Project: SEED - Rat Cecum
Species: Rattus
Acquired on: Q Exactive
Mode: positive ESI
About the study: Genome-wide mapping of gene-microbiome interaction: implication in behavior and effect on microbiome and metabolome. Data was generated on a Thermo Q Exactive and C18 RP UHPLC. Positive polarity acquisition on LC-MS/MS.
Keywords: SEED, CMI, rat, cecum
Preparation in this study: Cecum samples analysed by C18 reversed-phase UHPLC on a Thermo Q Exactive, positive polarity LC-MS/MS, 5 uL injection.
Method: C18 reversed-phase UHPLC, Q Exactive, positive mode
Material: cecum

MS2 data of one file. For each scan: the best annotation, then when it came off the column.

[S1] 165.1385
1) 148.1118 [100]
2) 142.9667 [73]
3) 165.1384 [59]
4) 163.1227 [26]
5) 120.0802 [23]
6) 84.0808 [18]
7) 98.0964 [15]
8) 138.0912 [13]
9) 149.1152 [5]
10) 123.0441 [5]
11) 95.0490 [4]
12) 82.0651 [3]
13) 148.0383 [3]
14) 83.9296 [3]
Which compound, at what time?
The ion is C10H17N2+. Observed at 0.7 min.
Peaks:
165.1384 C10H17N2+ precursor
148.1118 C10H14N+ (NH3 lost)
120.0802 C8H10N+ (C2H7N lost)
98.0964 C6H12N+ (C4H5N lost)
84.0808 C5H10N+ (C5H7N lost)

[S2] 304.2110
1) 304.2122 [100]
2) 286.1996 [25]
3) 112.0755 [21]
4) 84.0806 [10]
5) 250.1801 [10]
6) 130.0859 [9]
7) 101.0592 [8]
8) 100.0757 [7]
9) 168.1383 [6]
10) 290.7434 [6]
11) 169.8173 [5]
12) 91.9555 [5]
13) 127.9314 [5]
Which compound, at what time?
Ion C15H30NO5+, likely [M+H]+ of C15H29NO5; structure open. Observed at 2.7 min.
Peaks:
304.2122 C15H30NO5+ precursor
286.1996 C15H28NO4+ (H2O lost)
250.1801 C15H24NO2+ (3 H2O lost)
168.1383 C10H18NO+ (C5H12O4 lost)
130.0859 C6H12NO2+ (C9H18O3 lost)
112.0755 C6H10NO+ (C9H20O4 lost)
101.0592 C5H9O2+
100.0757 C5H10NO+
84.0806 C5H10N+

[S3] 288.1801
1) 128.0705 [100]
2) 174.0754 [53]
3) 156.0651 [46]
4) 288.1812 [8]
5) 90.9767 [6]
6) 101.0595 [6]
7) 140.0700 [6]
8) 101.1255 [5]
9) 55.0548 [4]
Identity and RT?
Ion C14H26NO5+, likely [M+H]+ of C14H25NO5; structure open. Observed at 2.7 min.
Peaks:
288.1812 C14H26NO5+ precursor
174.0754 C7H12NO4+ (C7H14O lost)
156.0651 C7H10NO3+ (C7H16O2 lost)
140.0700 C7H10NO2+ (C7H16O3 lost)
128.0705 C6H10NO2+ (C8H16O3 lost)
101.0595 C5H9O2+ (C9H17NO3 lost)
55.0548 C4H7+

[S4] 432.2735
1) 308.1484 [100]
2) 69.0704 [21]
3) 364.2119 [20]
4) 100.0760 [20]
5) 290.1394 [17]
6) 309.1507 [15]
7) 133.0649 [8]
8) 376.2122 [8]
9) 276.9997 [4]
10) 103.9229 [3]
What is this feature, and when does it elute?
Tentative composition C25H38NO5+. Observed at 6.0 min.
Peaks:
376.2122 C21H30NO5+ (C4H8 lost)
364.2119 C20H30NO5+ (C5H8 lost)
308.1484 C16H22NO5+ (C9H16 lost)
290.1394 C16H20NO4+ (C9H18O lost)
133.0649 C9H9O+
100.0760 C5H10NO+
69.0704 C5H9+

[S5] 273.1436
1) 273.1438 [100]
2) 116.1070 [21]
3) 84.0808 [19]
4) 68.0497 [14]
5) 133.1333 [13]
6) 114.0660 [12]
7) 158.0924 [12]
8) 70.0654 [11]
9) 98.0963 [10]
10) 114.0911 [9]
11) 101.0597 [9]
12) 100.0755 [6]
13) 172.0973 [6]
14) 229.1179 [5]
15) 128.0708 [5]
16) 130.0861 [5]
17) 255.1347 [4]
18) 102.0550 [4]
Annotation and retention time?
The ion is C12H21N2O5+. Class: Carboxylic acids and derivatives. Observed at 0.4 min.
Peaks:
273.1438 C12H21N2O5+ precursor
255.1347 C12H19N2O4+ (H2O lost)
229.1179 C10H17N2O4+ (C2H4O lost)
172.0973 C8H14NO3+ (C4H7NO2 lost)
133.1333 C6H17N2O+ (C6H4O4 lost)
130.0861 C6H12NO2+ (C6H9NO3 lost)
128.0708 C6H10NO2+ (C6H11NO3 lost)
116.1070 C6H14NO+ (C6H7NO4 lost)
114.0911 C6H12NO+ (C6H9NO4 lost)
102.0550 C4H8NO2+ (C8H13NO3 lost)
101.0597 C5H9O2+ (C7H12N2O3 lost)
100.0755 C5H10NO+ (C7H11NO4 lost)
98.0963 C6H12N+ (C6H9NO5 lost)
84.0808 C5H10N+ (C7H11NO5 lost)
70.0654 C4H8N+
68.0497 C4H6N+

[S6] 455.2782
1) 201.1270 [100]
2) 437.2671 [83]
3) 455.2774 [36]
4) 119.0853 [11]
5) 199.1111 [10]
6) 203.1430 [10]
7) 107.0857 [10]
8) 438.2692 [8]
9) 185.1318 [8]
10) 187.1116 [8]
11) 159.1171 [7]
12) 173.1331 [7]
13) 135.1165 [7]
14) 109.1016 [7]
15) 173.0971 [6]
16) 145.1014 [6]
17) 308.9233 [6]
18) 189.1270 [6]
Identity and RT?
The ion is C28H39O5+. Observed at 4.5 min.
Peaks:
455.2774 C28H39O5+ precursor
437.2671 C28H37O4+ (H2O lost)
203.1430 C14H19O+
201.1270 C14H17O+
199.1111 C14H15O+
189.1270 C13H17O+
187.1116 C13H15O+
185.1318 C14H17+
173.1331 C13H17+
159.1171 C12H15+
145.1014 C11H13+
135.1165 C10H15+
119.0853 C9H11+
109.1016 C8H13+
107.0857 C8H11+
